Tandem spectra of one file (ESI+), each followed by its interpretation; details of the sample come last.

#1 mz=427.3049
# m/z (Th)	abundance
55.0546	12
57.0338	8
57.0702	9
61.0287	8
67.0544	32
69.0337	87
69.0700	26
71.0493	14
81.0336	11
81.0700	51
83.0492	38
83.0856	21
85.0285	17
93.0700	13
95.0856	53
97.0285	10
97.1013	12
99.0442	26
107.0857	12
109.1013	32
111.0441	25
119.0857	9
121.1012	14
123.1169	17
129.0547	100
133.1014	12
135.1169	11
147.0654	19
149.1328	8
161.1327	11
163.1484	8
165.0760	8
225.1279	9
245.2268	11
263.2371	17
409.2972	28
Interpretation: Composition C24H43O6+; not identified further. (p = 0.96). RT = 6.8 min.
Assigned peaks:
m/z 263.2371 C18H31O+
m/z 245.2268 C18H29+
m/z 225.1279 C16H17O+
m/z 165.0760 C6H13O5+
m/z 163.1484 C12H19+
m/z 161.1327 C12H17+
m/z 149.1328 C11H17+
m/z 147.0654 C6H11O4+
m/z 135.1169 C10H15+
m/z 133.1014 C10H13+
m/z 129.0547 C6H9O3+
m/z 123.1169 C9H15+
m/z 119.0857 C9H11+
m/z 111.0441 C6H7O2+
m/z 109.1013 C8H13+
m/z 107.0857 C8H11+
m/z 99.0442 C5H7O2+
m/z 97.1013 C7H13+
m/z 97.0285 C5H5O2+
m/z 95.0856 C7H11+
m/z 93.0700 C7H9+
m/z 85.0285 C4H5O2+
m/z 83.0856 C6H11+
m/z 83.0492 C5H7O+
m/z 81.0700 C6H9+
m/z 81.0336 C5H5O+
m/z 71.0493 C4H7O+
m/z 69.0700 C5H9+
m/z 69.0337 C4H5O+
m/z 67.0544 C5H7+
m/z 61.0287 C2H5O2+
m/z 57.0702 C4H9+
m/z 57.0338 C3H5O+
m/z 55.0546 C4H7+
Structure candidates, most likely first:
0.09 CCCCCC=CCC=CCCCCCCCC(=O)OC(CO)C1OCC(O)C1O as [M+H]+
0.04 CCCCCCC(O)CC=CCCCCCCCC(=O)OC(CO)C1OCC(O)C1O as [M+H-H2O]+
0.87 something else

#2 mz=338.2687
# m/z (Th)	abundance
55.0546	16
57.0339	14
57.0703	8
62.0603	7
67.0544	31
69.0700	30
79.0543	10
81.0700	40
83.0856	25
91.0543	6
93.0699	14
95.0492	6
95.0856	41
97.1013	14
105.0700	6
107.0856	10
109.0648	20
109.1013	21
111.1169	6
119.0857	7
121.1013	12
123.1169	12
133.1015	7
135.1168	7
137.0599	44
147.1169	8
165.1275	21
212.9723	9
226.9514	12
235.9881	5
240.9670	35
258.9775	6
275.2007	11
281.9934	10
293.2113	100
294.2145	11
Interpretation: Composition C20H36NO3+; not identified further. (p = 0.99). RT = 6.8 min.
Assigned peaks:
m/z 293.2113 C18H29O3+ (loss of C2H7N)
m/z 275.2007 C18H27O2+ (loss of C2H9NO)
m/z 165.1275 C11H17O+
m/z 147.1169 C11H15+
m/z 137.0599 C8H9O2+
m/z 135.1168 C10H15+
m/z 133.1015 C10H13+
m/z 123.1169 C9H15+
m/z 119.0857 C9H11+
m/z 111.1169 C8H15+
m/z 109.1013 C8H13+
m/z 109.0648 C7H9O+
m/z 107.0856 C8H11+
m/z 105.0700 C8H9+
m/z 97.1013 C7H13+
m/z 95.0856 C7H11+
m/z 95.0492 C6H7O+
m/z 93.0699 C7H9+
m/z 91.0543 C7H7+
m/z 83.0856 C6H11+
m/z 81.0700 C6H9+
m/z 79.0543 C6H7+
m/z 69.0700 C5H9+
m/z 67.0544 C5H7+
m/z 62.0603 C2H8NO+
m/z 57.0703 C4H9+
m/z 57.0339 C3H5O+
m/z 55.0546 C4H7+

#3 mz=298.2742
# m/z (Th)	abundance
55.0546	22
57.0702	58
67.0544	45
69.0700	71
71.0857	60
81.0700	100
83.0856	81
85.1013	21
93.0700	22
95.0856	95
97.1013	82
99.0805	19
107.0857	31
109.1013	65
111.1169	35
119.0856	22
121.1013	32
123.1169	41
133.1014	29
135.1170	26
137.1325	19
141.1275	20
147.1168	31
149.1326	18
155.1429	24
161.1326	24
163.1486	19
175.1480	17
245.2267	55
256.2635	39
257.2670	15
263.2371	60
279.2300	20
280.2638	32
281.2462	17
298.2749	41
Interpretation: Composition C18H36NO2+; not identified further. (p = 1.00). RT = 6.8 min.
Assigned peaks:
m/z 298.2749 precursor
m/z 280.2638 C18H34NO+ (loss of H2O)
m/z 263.2371 C18H31O+ (loss of H2O + NH3)
m/z 256.2635 C16H34NO+ (loss of C2H2O)
m/z 245.2267 C18H29+ (loss of 2 H2O + NH3)
m/z 163.1486 C12H19+
m/z 161.1326 C12H17+
m/z 155.1429 C10H19O+
m/z 149.1326 C11H17+
m/z 147.1168 C11H15+
m/z 141.1275 C9H17O+
m/z 137.1325 C10H17+
m/z 135.1170 C10H15+
m/z 133.1014 C10H13+
m/z 123.1169 C9H15+
m/z 119.0856 C9H11+
m/z 111.1169 C8H15+
m/z 109.1013 C8H13+
m/z 107.0857 C8H11+
m/z 99.0805 C6H11O+
m/z 97.1013 C7H13+
m/z 95.0856 C7H11+
m/z 93.0700 C7H9+
m/z 85.1013 C6H13+
m/z 83.0856 C6H11+
m/z 81.0700 C6H9+
m/z 71.0857 C5H11+
m/z 69.0700 C5H9+
m/z 67.0544 C5H7+
m/z 57.0702 C4H9+
m/z 55.0546 C4H7+

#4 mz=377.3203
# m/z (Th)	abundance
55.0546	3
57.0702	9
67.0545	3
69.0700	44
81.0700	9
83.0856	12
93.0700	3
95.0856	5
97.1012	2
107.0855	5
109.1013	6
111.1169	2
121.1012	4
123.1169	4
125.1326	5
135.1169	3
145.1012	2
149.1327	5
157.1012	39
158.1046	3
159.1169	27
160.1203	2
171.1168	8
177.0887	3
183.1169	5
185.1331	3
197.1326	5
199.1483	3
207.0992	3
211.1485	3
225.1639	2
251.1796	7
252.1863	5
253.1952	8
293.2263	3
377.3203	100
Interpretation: Composition C28H41+; not identified further. (p = 0.99). RT = 6.8 min.
Assigned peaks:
m/z 377.3203 precursor
m/z 293.2263 C22H29+ (loss of C6H12)
m/z 253.1952 C19H25+
m/z 251.1796 C19H23+
m/z 225.1639 C17H21+
m/z 211.1485 C16H19+
m/z 199.1483 C15H19+
m/z 197.1326 C15H17+
m/z 185.1331 C14H17+
m/z 183.1169 C14H15+
m/z 171.1168 C13H15+
m/z 159.1169 C12H15+
m/z 157.1012 C12H13+
m/z 149.1327 C11H17+
m/z 145.1012 C11H13+
m/z 135.1169 C10H15+
m/z 125.1326 C9H17+
m/z 123.1169 C9H15+
m/z 111.1169 C8H15+
m/z 109.1013 C8H13+
m/z 107.0855 C8H11+
m/z 97.1012 C7H13+
m/z 95.0856 C7H11+
m/z 93.0700 C7H9+
m/z 83.0856 C6H11+
m/z 81.0700 C6H9+
m/z 69.0700 C5H9+
m/z 67.0545 C5H7+
m/z 57.0702 C4H9+
m/z 55.0546 C4H7+
Structure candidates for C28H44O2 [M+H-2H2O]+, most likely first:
0.06 CC1=C(C=CC2=CCCC3(C)C2CCC3C(C)C=CC(C)C(C)C)CC(O)CC1O
0.05 CC(C)C(C)C=CC(C)C1CCC2C3=C(CCC21C)C1(C)CCC(O)CC1(O)C=C3 (in silico)
0.89 something else

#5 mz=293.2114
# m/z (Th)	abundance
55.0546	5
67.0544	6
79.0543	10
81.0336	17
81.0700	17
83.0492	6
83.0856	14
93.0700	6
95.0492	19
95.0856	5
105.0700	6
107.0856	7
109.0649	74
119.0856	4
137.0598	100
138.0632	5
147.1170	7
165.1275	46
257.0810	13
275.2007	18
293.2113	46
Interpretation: Composition C18H29O3+; not identified further. (p = 0.99). RT = 6.8 min.
Assigned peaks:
m/z 293.2113 precursor
m/z 275.2007 C18H27O2+ (loss of H2O)
m/z 165.1275 C11H17O+
m/z 147.1170 C11H15+
m/z 137.0598 C8H9O2+
m/z 119.0856 C9H11+
m/z 109.0649 C7H9O+
m/z 107.0856 C8H11+
m/z 105.0700 C8H9+
m/z 95.0856 C7H11+
m/z 95.0492 C6H7O+
m/z 93.0700 C7H9+
m/z 83.0856 C6H11+
m/z 83.0492 C5H7O+
m/z 81.0700 C6H9+
m/z 81.0336 C5H5O+
m/z 79.0543 C6H7+
m/z 67.0544 C5H7+
m/z 55.0546 C4H7+

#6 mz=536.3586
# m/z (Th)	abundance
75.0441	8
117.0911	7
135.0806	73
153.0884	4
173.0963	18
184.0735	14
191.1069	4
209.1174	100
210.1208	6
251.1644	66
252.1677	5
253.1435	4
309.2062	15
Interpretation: Ion C30H50NO7+, likely [M+NH4]+ of C30H46O7; structure open. Likely class: Benzene and substituted derivatives. (p = 0.97). RT = 6.8 min.
Assigned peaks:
m/z 309.2062 C18H29O4+
m/z 253.1435 C14H21O4+
m/z 251.1644 C15H23O3+
m/z 209.1174 C12H17O3+
m/z 191.1069 C12H15O2+
m/z 184.0735 C9H12O4+•
m/z 173.0963 C12H13O+
m/z 135.0806 C9H11O+
m/z 117.0911 C6H13O2+
m/z 75.0441 C3H7O2+

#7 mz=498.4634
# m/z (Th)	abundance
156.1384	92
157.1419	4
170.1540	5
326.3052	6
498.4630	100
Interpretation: Ion C29H60N3O3+, likely [M+H]+ of C29H59N3O3; structure open. (p = 0.73). RT = 6.8 min.
Assigned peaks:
m/z 498.4630 precursor
m/z 326.3052 C20H40NO2+
m/z 170.1540 C10H20NO+
m/z 156.1384 C9H18NO+

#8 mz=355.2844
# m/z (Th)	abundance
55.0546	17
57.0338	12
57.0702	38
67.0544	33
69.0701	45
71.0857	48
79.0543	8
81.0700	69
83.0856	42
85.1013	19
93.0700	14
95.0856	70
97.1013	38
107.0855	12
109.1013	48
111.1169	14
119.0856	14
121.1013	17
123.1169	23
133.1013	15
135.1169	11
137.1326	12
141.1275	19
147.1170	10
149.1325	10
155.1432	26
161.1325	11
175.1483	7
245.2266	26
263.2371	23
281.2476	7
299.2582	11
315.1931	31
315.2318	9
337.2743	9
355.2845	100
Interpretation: Composition C21H39O4+; not identified further. (p = 1.00). RT = 6.9 min.
Assigned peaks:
m/z 355.2845 precursor
m/z 337.2743 C21H37O3+ (loss of H2O)
m/z 299.2582 C18H35O3+ (loss of C3H4O)
m/z 281.2476 C18H33O2+ (loss of C3H6O2)
m/z 263.2371 C18H31O+ (loss of C3H8O3)
m/z 245.2266 C18H29+
m/z 175.1483 C13H19+
m/z 161.1325 C12H17+
m/z 155.1432 C10H19O+
m/z 149.1325 C11H17+
m/z 147.1170 C11H15+
m/z 141.1275 C9H17O+
m/z 137.1326 C10H17+
m/z 135.1169 C10H15+
m/z 133.1013 C10H13+
m/z 123.1169 C9H15+
m/z 119.0856 C9H11+
m/z 111.1169 C8H15+
m/z 109.1013 C8H13+
m/z 107.0855 C8H11+
m/z 97.1013 C7H13+
m/z 95.0856 C7H11+
m/z 93.0700 C7H9+
m/z 85.1013 C6H13+
m/z 83.0856 C6H11+
m/z 81.0700 C6H9+
m/z 79.0543 C6H7+
m/z 71.0857 C5H11+
m/z 69.0701 C5H9+
m/z 67.0544 C5H7+
m/z 57.0702 C4H9+
m/z 57.0338 C3H5O+
m/z 55.0546 C4H7+

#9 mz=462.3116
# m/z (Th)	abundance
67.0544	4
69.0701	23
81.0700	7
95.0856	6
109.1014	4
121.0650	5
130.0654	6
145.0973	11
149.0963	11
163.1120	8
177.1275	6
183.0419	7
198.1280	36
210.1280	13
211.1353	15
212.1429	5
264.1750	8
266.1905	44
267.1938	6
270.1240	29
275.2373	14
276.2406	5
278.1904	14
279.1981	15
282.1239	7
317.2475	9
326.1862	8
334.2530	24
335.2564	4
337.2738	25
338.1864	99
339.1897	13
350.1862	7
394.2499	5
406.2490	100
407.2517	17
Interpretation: [M+H]+ of C29H39N3O2. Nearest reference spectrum echinulin, C=CC(C)(C)c1[nH]c2c(CC=C(C)C)cc(CC=C(C)C)cc2c1CC1NC(=O)C(C)NC1=O; the fit is partial, so an isomer is as likely. RT = 6.9 min.
Assigned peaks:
m/z 406.2490 C25H32N3O2+ (loss of C4H8)
m/z 394.2499 C24H32N3O2+ (loss of C5H8)
m/z 350.1862 C21H24N3O2+
m/z 338.1864 C20H24N3O2+
m/z 334.2530 C24H32N+
m/z 326.1862 C19H24N3O2+
m/z 282.1239 C16H16N3O2+
m/z 279.1981 C20H25N+•
m/z 278.1904 C20H24N+
m/z 270.1240 C15H16N3O2+
m/z 266.1905 C19H24N+
m/z 264.1750 C19H22N+
m/z 212.1429 C15H18N+
m/z 211.1353 C15H17N+•
m/z 210.1280 C15H16N+
m/z 198.1280 C14H16N+
m/z 130.0654 C9H8N+

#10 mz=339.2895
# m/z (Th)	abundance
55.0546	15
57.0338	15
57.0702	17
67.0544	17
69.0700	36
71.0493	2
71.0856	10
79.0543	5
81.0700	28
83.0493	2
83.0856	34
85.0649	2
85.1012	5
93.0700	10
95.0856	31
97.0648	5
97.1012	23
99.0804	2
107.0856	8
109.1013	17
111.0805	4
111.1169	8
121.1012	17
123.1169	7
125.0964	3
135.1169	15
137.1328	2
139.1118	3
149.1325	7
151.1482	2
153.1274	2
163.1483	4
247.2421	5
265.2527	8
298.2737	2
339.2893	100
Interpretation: Composition C21H39O3+; not identified further. Likely class: Glycerolipids. (p = 1.00). RT = 6.9 min.
Assigned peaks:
m/z 339.2893 precursor
m/z 265.2527 C18H33O+ (loss of C3H6O2)
m/z 247.2421 C18H31+ (loss of C3H8O3)
m/z 163.1483 C12H19+
m/z 153.1274 C10H17O+
m/z 151.1482 C11H19+
m/z 149.1325 C11H17+
m/z 139.1118 C9H15O+
m/z 137.1328 C10H17+
m/z 135.1169 C10H15+
m/z 125.0964 C8H13O+
m/z 123.1169 C9H15+
m/z 111.1169 C8H15+
m/z 111.0805 C7H11O+
m/z 109.1013 C8H13+
m/z 107.0856 C8H11+
m/z 99.0804 C6H11O+
m/z 97.1012 C7H13+
m/z 97.0648 C6H9O+
m/z 95.0856 C7H11+
m/z 93.0700 C7H9+
m/z 85.1012 C6H13+
m/z 85.0649 C5H9O+
m/z 83.0856 C6H11+
m/z 83.0493 C5H7O+
m/z 81.0700 C6H9+
m/z 79.0543 C6H7+
m/z 71.0856 C5H11+
m/z 71.0493 C4H7O+
m/z 69.0700 C5H9+
m/z 67.0544 C5H7+
m/z 57.0702 C4H9+
m/z 57.0338 C3H5O+
m/z 55.0546 C4H7+

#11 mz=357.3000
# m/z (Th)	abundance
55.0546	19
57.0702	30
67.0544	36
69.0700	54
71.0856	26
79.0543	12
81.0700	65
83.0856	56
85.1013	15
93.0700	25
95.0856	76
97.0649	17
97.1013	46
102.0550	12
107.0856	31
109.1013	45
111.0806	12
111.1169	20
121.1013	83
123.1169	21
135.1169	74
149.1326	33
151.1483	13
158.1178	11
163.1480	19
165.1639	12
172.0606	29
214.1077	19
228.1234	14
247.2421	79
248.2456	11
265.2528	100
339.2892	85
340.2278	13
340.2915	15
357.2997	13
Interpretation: C21H40O4, seen as [M+H]+: MG 18:1. RT = 7.0 min.
Assigned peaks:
m/z 357.2997 precursor
m/z 339.2892 C21H39O3+ (loss of H2O)
m/z 265.2528 C18H33O+ (loss of C3H8O3)
m/z 247.2421 C18H31+
m/z 165.1639 C12H21+
m/z 163.1480 C12H19+
m/z 151.1483 C11H19+
m/z 149.1326 C11H17+
m/z 135.1169 C10H15+
m/z 123.1169 C9H15+
m/z 111.1169 C8H15+
m/z 111.0806 C7H11O+
m/z 109.1013 C8H13+
m/z 107.0856 C8H11+
m/z 97.1013 C7H13+
m/z 97.0649 C6H9O+
m/z 95.0856 C7H11+
m/z 93.0700 C7H9+
m/z 85.1013 C6H13+
m/z 83.0856 C6H11+
m/z 81.0700 C6H9+
m/z 79.0543 C6H7+
m/z 71.0856 C5H11+
m/z 69.0700 C5H9+
m/z 67.0544 C5H7+
m/z 57.0702 C4H9+
m/z 55.0546 C4H7+

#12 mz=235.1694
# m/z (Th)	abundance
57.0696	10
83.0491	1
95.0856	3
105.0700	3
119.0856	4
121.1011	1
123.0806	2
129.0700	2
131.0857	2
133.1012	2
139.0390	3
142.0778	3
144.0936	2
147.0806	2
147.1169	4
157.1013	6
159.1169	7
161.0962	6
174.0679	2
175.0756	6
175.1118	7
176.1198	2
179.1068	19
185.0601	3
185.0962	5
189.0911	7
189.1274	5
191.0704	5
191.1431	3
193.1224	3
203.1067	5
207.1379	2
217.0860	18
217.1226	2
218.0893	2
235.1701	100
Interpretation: Ion C15H23O2+, likely [M+H]+ of C15H22O2; structure open. (p = 0.93). RT = 7.0 min.
Assigned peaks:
m/z 235.1701 precursor
m/z 207.1379 C13H19O2+ (loss of C2H4)
m/z 193.1224 C12H17O2+ (loss of C3H6)
m/z 191.1431 C13H19O+ (loss of C2H4O)
m/z 189.1274 C13H17O+ (loss of C2H6O)
m/z 179.1068 C11H15O2+ (loss of C4H8)
m/z 176.1198 C12H16O+•
m/z 175.1118 C12H15O+ (loss of C3H8O)
m/z 161.0962 C11H13O+ (loss of C4H10O)
m/z 159.1169 C12H15+ (loss of C3H8O2)
m/z 157.1013 C12H13+ (loss of C3H10O2)
m/z 147.1169 C11H15+ (loss of C4H8O2)
m/z 147.0806 C10H11O+ (loss of C5H12O)
m/z 144.0936 C11H12+•
m/z 133.1012 C10H13+
m/z 131.0857 C10H11+
m/z 129.0700 C10H9+
m/z 123.0806 C8H11O+
m/z 119.0856 C9H11+
m/z 105.0700 C8H9+
m/z 95.0856 C7H11+
m/z 83.0491 C5H7O+
m/z 57.0696 C4H9+
Structure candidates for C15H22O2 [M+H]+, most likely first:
0.37 3,5-Ditert-butyl-4-hydroxybenzaldehyde, CC(C)(C)c1cc(C=O)cc(C(C)(C)C)c1O
0.19 3,5-Di-tert-butylsalicylaldehyde, CC(C)(C)c1cc(C=O)c(O)c(C(C)(C)C)c1
0.04 3,5-Di-tert-butylbenzoic acid, CC(C)(C)c1cc(C(=O)O)cc(C(C)(C)C)c1
0.40 something else

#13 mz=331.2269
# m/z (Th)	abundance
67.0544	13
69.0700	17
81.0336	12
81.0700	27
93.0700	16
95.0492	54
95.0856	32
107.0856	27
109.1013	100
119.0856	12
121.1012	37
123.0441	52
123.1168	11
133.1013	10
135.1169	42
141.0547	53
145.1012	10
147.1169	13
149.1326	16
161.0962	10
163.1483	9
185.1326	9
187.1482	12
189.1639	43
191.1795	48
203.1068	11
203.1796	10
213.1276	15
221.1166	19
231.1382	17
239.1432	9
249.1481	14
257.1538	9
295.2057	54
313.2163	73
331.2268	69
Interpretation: Composition C21H31O3+; not identified further. (p = 1.00). RT = 7.0 min.
Assigned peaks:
m/z 331.2268 precursor
m/z 313.2163 C21H29O2+ (loss of H2O)
m/z 295.2057 C21H27O+ (loss of 2 H2O)
m/z 257.1538 C17H21O2+ (loss of C4H10O)
m/z 249.1481 C15H21O3+ (loss of C6H10)
m/z 231.1382 C15H19O2+
m/z 221.1166 C13H17O3+
m/z 213.1276 C15H17O+
m/z 203.1796 C15H23+
m/z 203.1068 C13H15O2+
m/z 191.1795 C14H23+
m/z 189.1639 C14H21+
m/z 187.1482 C14H19+
m/z 185.1326 C14H17+
m/z 163.1483 C12H19+
m/z 161.0962 C11H13O+
m/z 149.1326 C11H17+
m/z 147.1169 C11H15+
m/z 145.1012 C11H13+
m/z 141.0547 C7H9O3+
m/z 135.1169 C10H15+
m/z 133.1013 C10H13+
m/z 123.1168 C9H15+
m/z 123.0441 C7H7O2+
m/z 119.0856 C9H11+
m/z 109.1013 C8H13+
m/z 107.0856 C8H11+
m/z 95.0856 C7H11+
m/z 95.0492 C6H7O+
m/z 93.0700 C7H9+
m/z 81.0700 C6H9+
m/z 81.0336 C5H5O+
m/z 69.0700 C5H9+
m/z 67.0544 C5H7+

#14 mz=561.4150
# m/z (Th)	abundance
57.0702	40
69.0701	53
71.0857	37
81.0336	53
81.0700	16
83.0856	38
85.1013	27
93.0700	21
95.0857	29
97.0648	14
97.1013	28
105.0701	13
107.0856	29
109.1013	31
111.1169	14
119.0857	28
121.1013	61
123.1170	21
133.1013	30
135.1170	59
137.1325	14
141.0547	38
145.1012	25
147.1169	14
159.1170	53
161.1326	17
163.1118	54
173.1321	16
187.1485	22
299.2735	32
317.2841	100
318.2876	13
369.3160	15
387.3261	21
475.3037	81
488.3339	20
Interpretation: Composition C34H57O6+; not identified further. (p = 0.97). RT = 7.0 min.
Assigned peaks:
m/z 387.3261 C26H43O2+
m/z 369.3160 C26H41O+
m/z 317.2841 C22H37O+
m/z 299.2735 C22H35+
m/z 187.1485 C14H19+
m/z 173.1321 C13H17+
m/z 163.1118 C11H15O+
m/z 161.1326 C12H17+
m/z 159.1170 C12H15+
m/z 147.1169 C11H15+
m/z 145.1012 C11H13+
m/z 141.0547 C7H9O3+
m/z 137.1325 C10H17+
m/z 135.1170 C10H15+
m/z 133.1013 C10H13+
m/z 123.1170 C9H15+
m/z 119.0857 C9H11+
m/z 111.1169 C8H15+
m/z 109.1013 C8H13+
m/z 107.0856 C8H11+
m/z 105.0701 C8H9+
m/z 97.1013 C7H13+
m/z 97.0648 C6H9O+
m/z 95.0857 C7H11+
m/z 93.0700 C7H9+
m/z 85.1013 C6H13+
m/z 83.0856 C6H11+
m/z 81.0700 C6H9+
m/z 81.0336 C5H5O+
m/z 71.0857 C5H11+
m/z 69.0701 C5H9+
m/z 57.0702 C4H9+

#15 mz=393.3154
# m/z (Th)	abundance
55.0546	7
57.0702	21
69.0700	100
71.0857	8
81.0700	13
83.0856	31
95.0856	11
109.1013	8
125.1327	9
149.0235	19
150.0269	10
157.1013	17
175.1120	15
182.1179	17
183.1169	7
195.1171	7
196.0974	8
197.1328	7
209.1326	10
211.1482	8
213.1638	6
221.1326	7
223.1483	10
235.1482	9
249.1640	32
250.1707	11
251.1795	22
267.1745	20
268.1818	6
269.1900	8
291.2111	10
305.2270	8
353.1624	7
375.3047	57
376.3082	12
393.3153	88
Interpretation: Composition C28H41O+; not identified further. (p = 0.96). RT = 7.1 min.
Assigned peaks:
m/z 393.3153 precursor
m/z 375.3047 C28H39+ (loss of H2O)
m/z 305.2270 C23H29+ (loss of C5H12O)
m/z 291.2111 C22H27+
m/z 269.1900 C19H25O+
m/z 267.1745 C19H23O+
m/z 251.1795 C19H23+
m/z 249.1640 C19H21+
m/z 235.1482 C18H19+
m/z 223.1483 C17H19+
m/z 221.1326 C17H17+
m/z 213.1638 C16H21+
m/z 211.1482 C16H19+
m/z 209.1326 C16H17+
m/z 197.1328 C15H17+
m/z 195.1171 C15H15+
m/z 183.1169 C14H15+
m/z 175.1120 C12H15O+
m/z 157.1013 C12H13+
m/z 125.1327 C9H17+
m/z 109.1013 C8H13+
m/z 95.0856 C7H11+
m/z 83.0856 C6H11+
m/z 81.0700 C6H9+
m/z 71.0857 C5H11+
m/z 69.0700 C5H9+
m/z 57.0702 C4H9+
m/z 55.0546 C4H7+

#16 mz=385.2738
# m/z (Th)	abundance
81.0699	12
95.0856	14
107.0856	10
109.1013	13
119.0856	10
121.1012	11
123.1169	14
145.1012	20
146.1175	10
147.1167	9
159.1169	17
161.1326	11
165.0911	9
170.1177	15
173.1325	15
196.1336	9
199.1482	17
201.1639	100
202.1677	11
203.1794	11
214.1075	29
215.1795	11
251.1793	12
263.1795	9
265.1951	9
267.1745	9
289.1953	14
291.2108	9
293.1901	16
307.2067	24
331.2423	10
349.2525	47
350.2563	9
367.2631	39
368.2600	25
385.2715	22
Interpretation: Composition C25H37O3+; not identified further. (p = 1.00). RT = 7.1 min.
Assigned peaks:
m/z 385.2715 precursor
m/z 367.2631 C25H35O2+ (loss of H2O)
m/z 349.2525 C25H33O+ (loss of 2 H2O)
m/z 331.2423 C25H31+ (loss of 3 H2O)
m/z 307.2067 C22H27O+ (loss of C3H10O2)
m/z 291.2108 C22H27+ (loss of C3H10O3)
m/z 289.1953 C22H25+ (loss of C3H12O3)
m/z 267.1745 C19H23O+
m/z 265.1951 C20H25+
m/z 251.1793 C19H23+
m/z 215.1795 C16H23+
m/z 203.1794 C15H23+
m/z 201.1639 C15H21+
m/z 199.1482 C15H19+
m/z 173.1325 C13H17+
m/z 165.0911 C10H13O2+
m/z 161.1326 C12H17+
m/z 159.1169 C12H15+
m/z 147.1167 C11H15+
m/z 145.1012 C11H13+
m/z 123.1169 C9H15+
m/z 119.0856 C9H11+
m/z 109.1013 C8H13+
m/z 107.0856 C8H11+
m/z 95.0856 C7H11+
m/z 81.0699 C6H9+

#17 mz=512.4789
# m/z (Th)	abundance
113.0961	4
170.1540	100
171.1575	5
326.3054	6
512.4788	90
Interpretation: Best ion formula, uncertain: C30H62N3O3+. (p = 0.67). RT = 7.1 min.
Assigned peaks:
m/z 512.4788 precursor
m/z 326.3054 C20H40NO2+
m/z 170.1540 C10H20NO+
m/z 113.0961 C7H13O+

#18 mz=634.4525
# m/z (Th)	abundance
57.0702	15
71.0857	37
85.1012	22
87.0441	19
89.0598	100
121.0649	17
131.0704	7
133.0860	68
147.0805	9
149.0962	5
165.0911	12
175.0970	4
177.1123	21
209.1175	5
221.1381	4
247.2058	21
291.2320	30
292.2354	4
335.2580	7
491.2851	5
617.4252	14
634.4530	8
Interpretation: Level 2: Nonoxynol-9 | C33H60O10 | [M+NH4]+ | CCCCCCCCCc1ccc(OCCOCCOCCOCCOCCOCCOCCOCCOCCO)cc1. RT = 7.1 min.
Assigned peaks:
m/z 634.4530 precursor
m/z 617.4252 C33H61O10+ (loss of NH3)
m/z 491.2851 C24H43O10+ (piece *c1ccc(OCCOCCOCCOCCOCCOCCOCCOCCOCCO)cc1)
m/z 335.2580 C21H35O3+ (piece *CCOCCOCCOc1ccc(CCCCCCCCC)cc1)
m/z 291.2320 C19H31O2+ (piece *CCOCCOc1ccc(CCCCCCCCC)cc1)
m/z 247.2058 C17H27O+ (piece *CCOc1ccc(CCCCCCCCC)cc1)
m/z 221.1381 C10H21O5+ (piece *CCOCCOCCOCCOCCO)
m/z 209.1175 C12H17O3+
m/z 177.1123 C8H17O4+ (piece *CCOCCOCCOCCO)
m/z 175.0970 C8H15O4+
m/z 165.0911 C10H13O2+
m/z 149.0962 C10H13O+
m/z 147.0805 C10H11O+
m/z 133.0860 C6H13O3+ (piece *CCOCCOCCO)
m/z 131.0704 C6H11O3+
m/z 121.0649 C8H9O+
m/z 89.0598 C4H9O2+ (piece *CCOCCO)
m/z 87.0441 C4H7O2+
m/z 85.1012 C6H13+ (piece *CCCCCC)
m/z 71.0857 C5H11+ (piece *CCCCC)
m/z 57.0702 C4H9+ (piece *CCCC)

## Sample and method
Sample origin: Alternaria
Mass spectrometer: Q Exactive
Method: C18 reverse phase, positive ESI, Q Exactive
Time: 3 weeks
Material: fungal culture extract
Extract: ethyl acetate
Data set: Chemical and Genetic Fungal Diversity
MassIVE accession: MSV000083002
